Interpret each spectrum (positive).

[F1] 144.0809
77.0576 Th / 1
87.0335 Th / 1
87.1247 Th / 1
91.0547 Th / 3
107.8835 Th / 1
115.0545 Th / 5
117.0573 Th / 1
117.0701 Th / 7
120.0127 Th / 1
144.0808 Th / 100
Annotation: The ion is C10H10N+. Confidence 1.00. Retention time: 1263 s.
Peak formulas, by exact mass: 144.0808 precursor | 117.0701 C9H9+ | 115.0545 C9H7+ | 91.0547 C7H7+

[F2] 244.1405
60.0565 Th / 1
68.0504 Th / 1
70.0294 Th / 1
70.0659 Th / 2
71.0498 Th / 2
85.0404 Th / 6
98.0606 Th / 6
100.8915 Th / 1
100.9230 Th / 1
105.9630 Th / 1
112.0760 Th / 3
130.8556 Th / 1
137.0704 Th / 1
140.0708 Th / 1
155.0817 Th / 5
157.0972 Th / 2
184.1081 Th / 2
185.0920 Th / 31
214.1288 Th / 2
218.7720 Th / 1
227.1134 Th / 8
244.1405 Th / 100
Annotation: C9H18N5O3+; most likely C9H17N5O3 as [M+H]+. No structure assigned. Class: Carboxylic acids and derivatives. Confidence 0.96. Retention time: 1228 s.
Peak formulas, by exact mass: 244.1405 precursor | 227.1134 C9H15N4O3+ | 185.0920 C8H13N2O3+ | 184.1081 C8H14N3O2+ | 157.0972 C7H13N2O2+ | 155.0817 C7H11N2O2+ | 137.0704 C7H9N2O+ | 112.0760 C6H10NO+ | 98.0606 C5H8NO+ | 85.0404 C3H5N2O+ | 71.0498 C4H7O+ | 70.0659 C4H8N+ | 70.0294 C3H4NO+

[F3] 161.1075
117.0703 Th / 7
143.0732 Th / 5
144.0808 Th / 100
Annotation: C10H13N2+; most likely C10H12N2 as [M+H]+. No structure assigned. Class: Indoles and derivatives. Confidence 0.97. Retention time: 1269 s.
Peak formulas, by exact mass: 144.0808 C10H10N+ | 117.0703 C9H9+
Structure candidates for C10H12N2 [M+H]+, most likely first: Tryptamine, NCCc1c[nH]c2ccccc12 (20%) | not listed (80%)

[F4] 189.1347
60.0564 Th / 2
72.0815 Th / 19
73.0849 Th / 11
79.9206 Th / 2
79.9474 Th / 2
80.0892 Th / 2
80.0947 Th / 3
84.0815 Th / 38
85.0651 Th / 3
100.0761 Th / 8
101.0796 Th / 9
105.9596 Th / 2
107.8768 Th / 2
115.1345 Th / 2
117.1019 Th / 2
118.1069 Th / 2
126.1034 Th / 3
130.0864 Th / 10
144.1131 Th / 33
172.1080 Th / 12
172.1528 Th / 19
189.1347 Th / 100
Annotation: The ion is C7H17N4O2+. Confidence 1.00. Retention time: 1255 s.
Peak formulas, by exact mass: 189.1347 precursor | 172.1080 C7H14N3O2+ | 144.1131 C6H14N3O+ | 130.0864 C6H12NO2+ | 126.1034 C6H12N3+ | 117.1019 C5H13N2O+ | 100.0761 C5H10NO+ | 85.0651 C5H9O+ | 84.0815 C5H10N+ | 72.0815 C4H10N+

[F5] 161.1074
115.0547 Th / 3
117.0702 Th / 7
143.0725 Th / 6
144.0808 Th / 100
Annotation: C10H13N2+; most likely C10H12N2 as [M+H]+. No structure assigned. Class: Indoles and derivatives. Confidence 0.97. Retention time: 1345 s.
Peak formulas, by exact mass: 144.0808 C10H10N+ | 117.0702 C9H9+
Structure candidates for C10H12N2 [M+H]+, most likely first: Tryptamine, NCCc1c[nH]c2ccccc12 (20%) | not listed (80%)

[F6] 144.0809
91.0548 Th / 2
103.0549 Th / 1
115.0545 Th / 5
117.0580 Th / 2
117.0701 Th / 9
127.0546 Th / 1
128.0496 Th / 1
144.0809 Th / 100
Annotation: The ion is C10H10N+. Confidence 1.00. Retention time: 1341 s.
Peak formulas, by exact mass: 144.0809 precursor | 128.0496 C9H6N+ | 127.0546 C10H7+ | 117.0701 C9H9+ | 117.0580 C8H7N+• | 115.0545 C9H7+ | 103.0549 C8H7+ | 91.0548 C7H7+

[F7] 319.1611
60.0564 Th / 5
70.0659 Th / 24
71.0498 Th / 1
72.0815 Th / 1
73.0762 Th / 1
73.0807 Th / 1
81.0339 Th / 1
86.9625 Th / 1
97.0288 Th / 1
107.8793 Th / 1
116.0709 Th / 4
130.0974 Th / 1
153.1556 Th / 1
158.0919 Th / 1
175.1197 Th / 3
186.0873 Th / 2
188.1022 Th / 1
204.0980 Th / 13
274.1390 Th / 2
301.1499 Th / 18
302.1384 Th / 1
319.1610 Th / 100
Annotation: C12H23N4O6+; most likely C12H22N4O6 as [M+H]+. No structure assigned. Class: Carboxylic acids and derivatives. Confidence 0.80. Retention time: 1089 s.
Peak formulas, by exact mass: 319.1610 precursor | 301.1499 C12H21N4O5+ | 274.1390 C11H20N3O5+ | 204.0980 C7H14N3O4+ | 186.0873 C7H12N3O3+ | 175.1197 C6H15N4O2+ | 116.0709 C5H10NO2+ | 70.0659 C4H8N+
Structure candidates for C12H22N4O6 [M+H]+, most likely first: Imidazolone A, NC(CCCN=C1NC(=O)C(CC(O)C(O)CO)N1)C(=O)O (12%) | NC1=NC(CC(O)C(O)CO)C(=O)N1CCCC(N)C(=O)O (10%) | NC(CCCN=C1NC(C(=O)O)CC(C(O)CO)N1)C(=O)O (in silico) (3%) | NC(CCCN=C1NCC(C(=O)C(O)C(O)CO)N1)C(=O)O (in silico) (3%) | not listed (72%)

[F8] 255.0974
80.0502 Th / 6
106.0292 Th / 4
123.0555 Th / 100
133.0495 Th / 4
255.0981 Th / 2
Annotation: C11H15N2O5, seen as [M]+; assigned to Nicotinamide riboside, NC(=O)c1ccc[n+](C2OC(CO)C(O)C2O)c1. Class: Organooxygen compounds. Confidence 0.94. Retention time: 1155 s.
Peak formulas, by exact mass: 255.0981 precursor | 133.0495 C5H9O4+ (piece *C1OC(CO)C(O)C1O) | 123.0555 C6H7N2O+ | 106.0292 C6H4NO+ | 80.0502 C5H6N+
Structure candidates for C11H15N2O5 [M]+, most likely first: Nicotinamide riboside, NC(=O)c1ccc[n+](C2OC(CO)C(O)C2O)c1 (94%) | not listed (6%)

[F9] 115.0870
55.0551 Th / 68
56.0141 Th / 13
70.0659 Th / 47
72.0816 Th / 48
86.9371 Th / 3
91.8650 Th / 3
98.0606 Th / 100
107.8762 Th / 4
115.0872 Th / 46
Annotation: C5H11N2O+; most likely C5H10N2O as [M+H]+. No structure assigned. Confidence 0.91. Retention time: 1149 s.
Peak formulas, by exact mass: 115.0872 precursor | 98.0606 C5H8NO+ | 72.0816 C4H10N+ | 70.0659 C4H8N+ | 56.0141 C2H2NO+ | 55.0551 C4H7+
Structure candidates for C5H10N2O [M+H]+, most likely first: pyrrolidine-1-carboxamide, NC(=O)N1CCCC1 (43%) | 1,3-diazepan-2-one, O=C1NCCCCN1 (4%) | not listed (53%)

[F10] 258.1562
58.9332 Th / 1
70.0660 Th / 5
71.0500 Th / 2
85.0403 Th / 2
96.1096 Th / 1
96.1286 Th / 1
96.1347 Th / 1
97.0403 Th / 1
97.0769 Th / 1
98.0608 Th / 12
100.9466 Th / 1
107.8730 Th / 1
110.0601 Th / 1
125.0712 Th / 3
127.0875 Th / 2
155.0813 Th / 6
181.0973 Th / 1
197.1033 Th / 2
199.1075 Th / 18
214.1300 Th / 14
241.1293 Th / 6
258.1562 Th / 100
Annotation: C10H20N5O3+; most likely C10H19N5O3 as [M+H]+. No structure assigned. Confidence 0.95. Retention time: 1175 s.
Peak formulas, by exact mass: 258.1562 precursor | 241.1293 C10H17N4O3+ | 214.1300 C8H16N5O2+ | 199.1075 C9H15N2O3+ | 197.1033 C8H13N4O2+ | 181.0973 C9H13N2O2+ | 155.0813 C7H11N2O2+ | 127.0875 C6H11N2O+ | 125.0712 C6H9N2O+ | 110.0601 C6H8NO+ | 98.0608 C5H8NO+ | 97.0769 C5H9N2+ | 97.0403 C4H5N2O+ | 85.0403 C3H5N2O+ | 71.0500 C4H7O+ | 70.0660 C4H8N+
Structure candidates for C10H19N5O3 [M+H]+, most likely first: CC(O)C1NC(=O)C(CCCNC(=N)N)NC1=O (in silico) (22%) | not listed (78%)

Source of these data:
Source: Homo sapiens
Instrument: Thermo Q Exactive HF hybrid Orbitrap
Preparation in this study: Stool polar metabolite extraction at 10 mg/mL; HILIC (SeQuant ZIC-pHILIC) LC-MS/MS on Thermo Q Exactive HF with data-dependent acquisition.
Material: feces
Clinical group: peanut allergic
Time: infancy
Sample metadata: allergic infant: Allergic infant; chromatography: HILIC; SeQuant ZIC-pHILIC (150 x 2.1 mm,5um)
Data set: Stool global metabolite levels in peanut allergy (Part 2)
